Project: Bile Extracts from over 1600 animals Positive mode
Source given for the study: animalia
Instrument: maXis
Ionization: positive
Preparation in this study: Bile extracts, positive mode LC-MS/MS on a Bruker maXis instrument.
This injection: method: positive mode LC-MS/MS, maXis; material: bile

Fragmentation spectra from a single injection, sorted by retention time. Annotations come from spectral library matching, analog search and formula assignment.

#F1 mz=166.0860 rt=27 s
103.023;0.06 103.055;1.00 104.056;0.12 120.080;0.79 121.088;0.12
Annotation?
C9H11NO2, seen as [M+H]+; assigned to Phenylalanine, NC(Cc1ccccc1)C(=O)O. (p = 0.91).
Structure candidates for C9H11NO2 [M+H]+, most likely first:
Phenylalanine, NC(Cc1ccccc1)C(=O)O: 0.91
something else: 0.09
Assigned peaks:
103.055 C8H7+ (loss of CH5NO2)
120.080 C8H10N+ phenylalanine immonium

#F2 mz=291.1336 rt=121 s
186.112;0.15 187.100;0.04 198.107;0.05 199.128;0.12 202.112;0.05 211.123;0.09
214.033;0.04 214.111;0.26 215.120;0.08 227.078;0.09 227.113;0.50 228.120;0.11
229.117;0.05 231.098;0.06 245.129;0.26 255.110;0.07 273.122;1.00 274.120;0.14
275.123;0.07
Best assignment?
Ion C15H19N2O4+, likely [M+H]+ of C15H18N2O4; structure open. (p = 0.92).
Assigned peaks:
186.112 C9H16NO3+
211.123 C14H15N2+ (loss of CH4O4)
245.129 C14H17N2O2+ (loss of CH2O2)
255.110 C15H15N2O2+ (loss of 2 H2O)
273.122 C15H17N2O3+ (loss of H2O)

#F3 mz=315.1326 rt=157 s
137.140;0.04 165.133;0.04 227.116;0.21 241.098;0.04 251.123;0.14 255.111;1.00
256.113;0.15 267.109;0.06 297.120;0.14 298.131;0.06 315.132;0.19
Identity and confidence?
Ion C17H19N2O4+, likely [M+H]+ of C17H18N2O4; structure open. (p = 0.96).
Structure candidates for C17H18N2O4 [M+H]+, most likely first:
DMCM, CCc1c(C(=O)OC)ncc2[nH]c3cc(OC)c(OC)cc3c12: 0.17
something else: 0.83
Assigned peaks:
227.116 C14H15N2O+ (loss of C3H4O3)
241.098 C14H13N2O2+ (loss of C3H6O2)
255.111 C15H15N2O2+ (loss of C2H4O2)
315.132 precursor

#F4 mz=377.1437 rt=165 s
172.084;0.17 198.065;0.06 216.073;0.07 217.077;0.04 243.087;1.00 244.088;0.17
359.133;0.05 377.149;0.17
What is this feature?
C17H20N4O6, seen as [M+H]+; assigned to Riboflavin, Cc1cc2nc3c(=O)[nH]c(=O)nc-3n(CC(O)C(O)C(O)CO)c2cc1C. Class: Pteridines and derivatives. (p = 0.93).
Structure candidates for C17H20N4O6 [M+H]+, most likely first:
Riboflavin, Cc1cc2nc3c(=O)[nH]c(=O)nc-3n(CC(O)C(O)C(O)CO)c2cc1C: 0.93
something else: 0.07
Assigned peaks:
198.065 C11H8N3O+
217.077 C15H9N2+
359.133 C17H19N4O5+ (loss of H2O)
377.149 precursor

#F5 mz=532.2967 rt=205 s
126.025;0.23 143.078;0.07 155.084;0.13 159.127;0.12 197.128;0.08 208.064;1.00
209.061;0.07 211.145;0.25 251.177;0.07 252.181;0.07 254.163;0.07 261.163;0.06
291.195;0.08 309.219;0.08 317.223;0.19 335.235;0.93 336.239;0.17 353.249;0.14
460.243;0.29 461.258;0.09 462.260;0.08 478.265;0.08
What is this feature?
Ion C26H46NO8S+, likely [M+H]+ of C26H45NO8S; structure open. (p = 0.93).
Assigned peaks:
155.084 C12H11+
208.064 C7H14NO4S+
251.177 C19H23+
252.181 C11H26NO5+
261.163 C20H21+
291.195 C18H27O3+
317.223 C24H29+
335.235 C24H31O+
461.258 C23H41O7S+ (loss of C3H5NO)
478.265 C26H40NO5S+ (loss of 3 H2O)

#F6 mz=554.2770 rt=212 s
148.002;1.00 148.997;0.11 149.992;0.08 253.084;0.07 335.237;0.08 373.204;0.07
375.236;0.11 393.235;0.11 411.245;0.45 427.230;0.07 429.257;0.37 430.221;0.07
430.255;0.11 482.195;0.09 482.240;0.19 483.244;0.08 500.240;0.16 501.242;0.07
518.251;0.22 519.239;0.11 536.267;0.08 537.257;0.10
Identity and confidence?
Ion C26H45NNaO8S+, likely [M+Na]+ of C26H45NO8S; structure open. Class: Steroids and steroid derivatives. (p = 0.91).
Structure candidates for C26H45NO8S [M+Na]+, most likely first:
CC(CCC(=O)NCCS(=O)(=O)O)C1CCC2C3C(O)C(O)C4CC(O)CCC4(C)C3CC(O)C12C (in silico): 0.08
CC(CCC(=O)NCCS(=O)(=O)O)C1CCC2C3C(O)CC4C(O)C(O)CCC4(C)C3CC(O)C12C: 0.04
something else: 0.88
Assigned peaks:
429.257 C24H38NaO5+
536.267 C26H43NNaO7S+ (loss of H2O)

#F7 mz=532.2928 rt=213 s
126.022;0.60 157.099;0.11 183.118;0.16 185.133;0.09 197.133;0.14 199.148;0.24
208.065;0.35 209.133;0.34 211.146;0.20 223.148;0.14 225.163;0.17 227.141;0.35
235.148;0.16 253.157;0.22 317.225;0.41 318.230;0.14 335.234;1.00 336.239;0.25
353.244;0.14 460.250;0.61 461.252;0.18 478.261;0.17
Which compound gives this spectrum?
Ion C26H46NO8S+, likely [M+H]+ of C26H45NO8S; structure open. Class: Steroids and steroid derivatives. (p = 0.98).
Structure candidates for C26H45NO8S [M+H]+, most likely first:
CC(CCC(=O)NCCS(=O)(=O)O)C1CCC2(O)C3C(O)CC4CC(O)CC(O)C4(C)C3CCC12C: 0.04
CC(CCC(=O)NCCS(=O)(=O)O)C1CCC2C3C(O)C(O)C4CC(O)CCC4(C)C3CC(O)C12C (in silico): 0.03
CC(CCC(=O)NCCS(=O)(=O)O)C1CCC2C3C(O)CC4CC(O)CC(O)C4(C)C3CC(O)C12C (in silico): 0.03
something else: 0.90
Assigned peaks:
126.022 C2H8NO3S+
183.118 C14H15+
185.133 C14H17+
197.133 C15H17+
199.148 C15H19+
208.065 C7H14NO4S+
209.133 C16H17+
211.146 C16H19+
223.148 C17H19+
225.163 C17H21+
227.141 C16H19O+
235.148 C18H19+
253.157 C18H21O+
317.225 C24H29+
335.234 C24H31O+
353.244 C24H33O2+
460.250 C26H38NO4S+ (loss of H8O4)
478.261 C26H40NO5S+ (loss of 3 H2O)

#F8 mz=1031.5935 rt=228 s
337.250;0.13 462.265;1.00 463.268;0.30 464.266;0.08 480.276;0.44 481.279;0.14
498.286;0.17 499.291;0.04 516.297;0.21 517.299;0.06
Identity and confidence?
Ion formula C52H91N2O14S2+; adduct and structure open. Class: Steroids and steroid derivatives. (p = 1.00).
Structure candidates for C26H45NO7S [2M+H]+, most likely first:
Taurocholic acid, CC(CCC(=O)NCCS(=O)(=O)O)C1CCC2C3C(O)CC4CC(O)CCC4(C)C3CC(O)C12C: 0.30
CC1CC(O)CC2CC(O)C3C(CC(O)C4(C)C(C(C)CCC(=O)NCCS(=O)(=O)O)CCC34)C12: 0.03
something else: 0.67

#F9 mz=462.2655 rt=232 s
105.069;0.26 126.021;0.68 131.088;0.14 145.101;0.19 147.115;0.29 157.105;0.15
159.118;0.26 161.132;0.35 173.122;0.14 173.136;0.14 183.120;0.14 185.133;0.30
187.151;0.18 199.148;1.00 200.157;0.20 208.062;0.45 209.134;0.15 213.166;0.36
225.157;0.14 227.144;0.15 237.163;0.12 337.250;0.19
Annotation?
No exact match. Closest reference: Taurodeoxycholic acid, CC(CCC(=O)NCCS(=O)(=O)O)C1CCC2C3CCC4CC(O)CCC4(C)C3CC(O)C12C ([M+H-2H2O]+ 464.2829), shifted by -2.0157 (-H2). That gives C26H40NO4S+. Treat the relationship as a lead only.
Assigned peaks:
105.069 C8H9+
126.021 C2H8NO3S+
131.088 C7H15S+
145.101 C11H13+
147.115 C11H15+
159.118 C9H19S+
161.132 C12H17+
173.136 C10H21S+
185.133 C14H17+
187.151 C11H23S+
199.148 C15H19+
209.134 C13H21S+
213.166 C13H25S+
337.250 C24H33O+

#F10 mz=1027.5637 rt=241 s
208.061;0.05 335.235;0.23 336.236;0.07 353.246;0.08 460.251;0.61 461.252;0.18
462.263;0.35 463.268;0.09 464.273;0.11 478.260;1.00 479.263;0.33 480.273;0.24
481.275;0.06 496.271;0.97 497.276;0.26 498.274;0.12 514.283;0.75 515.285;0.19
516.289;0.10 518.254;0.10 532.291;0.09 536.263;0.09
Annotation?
Ion formula C52H87N2O14S2+; adduct and structure open. (p = 0.99)

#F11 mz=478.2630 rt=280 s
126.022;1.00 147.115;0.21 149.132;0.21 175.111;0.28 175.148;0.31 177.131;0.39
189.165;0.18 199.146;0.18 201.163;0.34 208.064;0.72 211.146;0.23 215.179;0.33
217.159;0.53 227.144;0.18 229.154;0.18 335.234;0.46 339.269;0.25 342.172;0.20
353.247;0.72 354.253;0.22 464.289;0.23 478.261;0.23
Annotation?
Ion C26H40NO5S+, likely [M+H]+ of C26H39NO5S; structure open. (p = 0.88).
Structure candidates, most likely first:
CC(CCC(=O)NCCS(=O)(=O)O)C1CCC2C3C=CC4=CC(=O)CCC4(C)C3CCC12C as [M+H]+ (in silico): 0.17
CC(CCC(=O)NCCS(=O)(=O)O)C1CCC2C3C(O)CC4=CC(=O)CCC4(C)C3CCC12C as [M+H-H2O]+: 0.06
something else: 0.77
Assigned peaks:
126.022 C2H8NO3S+
147.115 C11H15+
149.132 C11H17+
175.111 C12H15O+
175.148 C13H19+
177.131 C9H21OS+
199.146 C15H19+
201.163 C15H21+
208.064 C7H14NO4S+
211.146 C16H19+
215.179 C16H23+
217.159 C15H21O+
335.234 C24H31O+
478.261 precursor

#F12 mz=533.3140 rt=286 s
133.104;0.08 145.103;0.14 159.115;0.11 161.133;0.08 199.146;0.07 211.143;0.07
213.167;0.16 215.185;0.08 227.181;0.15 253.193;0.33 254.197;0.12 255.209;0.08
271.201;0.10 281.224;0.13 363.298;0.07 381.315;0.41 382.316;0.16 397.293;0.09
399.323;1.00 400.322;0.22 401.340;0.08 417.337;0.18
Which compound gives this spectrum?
[M+H]+ of C27H48O8S; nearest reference C(CCC(C)C1CCC2C3C(O)CC4CC(O)CCC4(C)C3CC(O)C12C)C(C)(O)COS(=O)(=O)O, or a close isomer.
Assigned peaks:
133.104 C7H17S+
145.103 C8H17S+
159.115 C12H15+
161.133 C12H17+
199.146 C15H19+
213.167 C13H25S+
227.181 C14H27S+
253.193 C19H25+
255.209 C19H27+
281.224 C21H29+
381.315 C24H45OS+
417.337 C24H49O3S+

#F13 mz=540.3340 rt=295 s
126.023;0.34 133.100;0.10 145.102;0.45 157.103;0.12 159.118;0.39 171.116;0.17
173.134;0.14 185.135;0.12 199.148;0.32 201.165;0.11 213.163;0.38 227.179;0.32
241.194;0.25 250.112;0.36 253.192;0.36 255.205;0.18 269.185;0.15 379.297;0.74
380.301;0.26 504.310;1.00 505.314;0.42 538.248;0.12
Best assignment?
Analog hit: Taurocholic acid | CC(CCC(O)=NCCS(=O)(=O)O)C1CCC2C3C(O)CC4CC(O)CCC4(C)C3CC(O)C12C | [M+H-H2O]+ | delta +42.0470 | +C3H6. Ion formula C29H50NO6S+. The scaffold is a hypothesis.
Assigned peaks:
133.100 C10H13+
145.102 C11H13+
157.103 C9H17S+
159.118 C9H19S+
171.116 C13H15+
173.134 C10H21S+
185.135 C11H21S+
199.148 C15H19+
213.163 C16H21+
227.179 C17H23+
241.194 C18H25+
250.112 C10H20NO4S+
253.192 C19H25+
379.297 C27H39O+
504.310 C29H46NO4S+ (loss of 2 H2O)

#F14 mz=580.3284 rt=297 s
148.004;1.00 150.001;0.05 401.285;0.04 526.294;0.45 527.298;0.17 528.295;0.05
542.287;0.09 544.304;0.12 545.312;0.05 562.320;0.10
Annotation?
Level 3: related to the [M+Na]+ ion of (((3a,7a,14a)-3,7,14-trihydroxy-24-oxocholan-24-yl)amino)ethanesulfonic acid, CC(CCC(=O)NCCS(=O)(=O)O)C1CCC2(O)C3C(O)CC4CC(O)CCC4(C)C3CCC12C, with +C3H6 (+42.0470 Da). Formula C29H51NO7S, [M+Na]+. Treat the relationship as a lead only.
Assigned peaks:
562.320 C29H49NNaO6S+ (loss of H2O)

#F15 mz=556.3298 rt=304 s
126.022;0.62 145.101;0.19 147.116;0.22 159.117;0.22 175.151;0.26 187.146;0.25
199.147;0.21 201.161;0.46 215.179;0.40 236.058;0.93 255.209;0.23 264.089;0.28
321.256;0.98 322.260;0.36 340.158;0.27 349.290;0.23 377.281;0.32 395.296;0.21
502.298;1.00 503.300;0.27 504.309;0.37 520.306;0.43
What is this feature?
Ion formula C29H50NO7S+; adduct and structure open. Class: Steroids and steroid derivatives. (p = 1.00).
Assigned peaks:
126.022 C2H8NO3S+
145.101 C11H13+
147.116 C11H15+
159.117 C12H15+
175.151 C10H23S+
187.146 C14H19+
199.147 C15H19+
215.179 C16H23+
236.058 C8H14NO5S+
255.209 C19H27+
264.089 C10H18NO5S+
340.158 C17H26NO4S+
377.281 C27H37O+
502.298 C29H44NO4S+ (loss of 3 H2O)
520.306 C29H46NO5S+ (loss of 2 H2O)

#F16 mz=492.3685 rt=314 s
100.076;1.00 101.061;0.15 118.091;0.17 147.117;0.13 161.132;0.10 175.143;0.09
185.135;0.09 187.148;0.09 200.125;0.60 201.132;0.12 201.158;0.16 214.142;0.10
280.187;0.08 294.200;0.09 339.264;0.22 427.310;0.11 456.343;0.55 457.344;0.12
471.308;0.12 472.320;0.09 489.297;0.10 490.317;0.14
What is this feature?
Ion formula C29H50NO5+; adduct and structure open. Class: Steroids and steroid derivatives. (p = 0.99).
Assigned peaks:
100.076 C5H10NO+
147.117 C11H15+
161.132 C12H17+
187.148 C14H19+
214.142 C11H20NO3+
280.187 C16H26NO3+
456.343 C29H46NO3+ (loss of 2 H2O)

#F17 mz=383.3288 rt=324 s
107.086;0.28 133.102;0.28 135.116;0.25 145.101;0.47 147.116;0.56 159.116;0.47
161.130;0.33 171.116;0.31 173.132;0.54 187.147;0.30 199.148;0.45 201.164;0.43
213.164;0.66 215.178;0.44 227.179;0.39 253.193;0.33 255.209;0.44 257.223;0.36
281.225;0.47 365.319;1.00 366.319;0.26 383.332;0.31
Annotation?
Ion formula C27H43O+; adduct and structure open. Class: Steroids and steroid derivatives. (p = 0.99).
Assigned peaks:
107.086 C8H11+
133.102 C10H13+
135.116 C10H15+
145.101 C11H13+
147.116 C11H15+
159.116 C12H15+
171.116 C13H15+
173.132 C13H17+
187.147 C14H19+
199.148 C15H19+
201.164 C15H21+
213.164 C16H21+
215.178 C16H23+
227.179 C17H23+
253.193 C19H25+
255.209 C19H27+
281.225 C21H29+
365.319 C27H41+ (loss of H2O)
383.332 precursor

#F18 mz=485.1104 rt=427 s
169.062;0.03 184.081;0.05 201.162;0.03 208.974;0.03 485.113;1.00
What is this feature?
Ion formula C23H21F3N2NaO3S+; adduct and structure open. This ion alone may not settle the call. (p = 0.90).
Assigned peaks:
184.081 C6H15FNO2S+
201.162 C15H21+
485.113 precursor

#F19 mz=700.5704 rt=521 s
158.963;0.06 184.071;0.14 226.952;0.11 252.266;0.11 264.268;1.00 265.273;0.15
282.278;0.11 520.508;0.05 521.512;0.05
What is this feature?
HexCer 18:1;O2/16:0, C40H77NO8, [M+H]+; hexosylceramide by its class-specific fragments.
Assigned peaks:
252.266 C17H34N+
264.268 C18H34N+
282.278 C18H36NO+
520.508 C34H66NO2+
521.512 C38H65+

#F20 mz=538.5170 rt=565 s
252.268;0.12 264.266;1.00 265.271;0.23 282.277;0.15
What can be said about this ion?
ceramide; Cer 18:1;O2/16:0; C34H67NO3; [M+H]+.
Assigned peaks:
252.268 C17H34N+
264.266 C18H34N+
282.277 C18H36NO+

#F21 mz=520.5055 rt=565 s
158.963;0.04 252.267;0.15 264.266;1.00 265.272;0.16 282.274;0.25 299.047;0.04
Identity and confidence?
ceramide; Cer 18:1;O2/16:0; C34H67NO3; [M+H-H2O]+. Double-bond positions are not determined.
Assigned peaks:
252.267 C17H34N+
264.266 C18H34N+

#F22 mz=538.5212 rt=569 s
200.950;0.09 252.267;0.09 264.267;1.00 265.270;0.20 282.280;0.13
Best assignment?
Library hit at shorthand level: Cer 18:1;O2/16:0 | C34H67NO3 | [M+H]+. Double-bond positions are not determined.
Assigned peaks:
252.267 C17H34N+
264.267 C18H34N+
282.280 C18H36NO+

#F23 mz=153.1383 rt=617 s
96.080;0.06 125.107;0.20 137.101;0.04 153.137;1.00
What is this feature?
Ion formula C9H17N2+; adduct and structure open. (p = 1.00).
Assigned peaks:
96.080 C6H10N+ (loss of C3H7N)
125.107 C7H13N2+ (loss of C2H4)
153.137 precursor
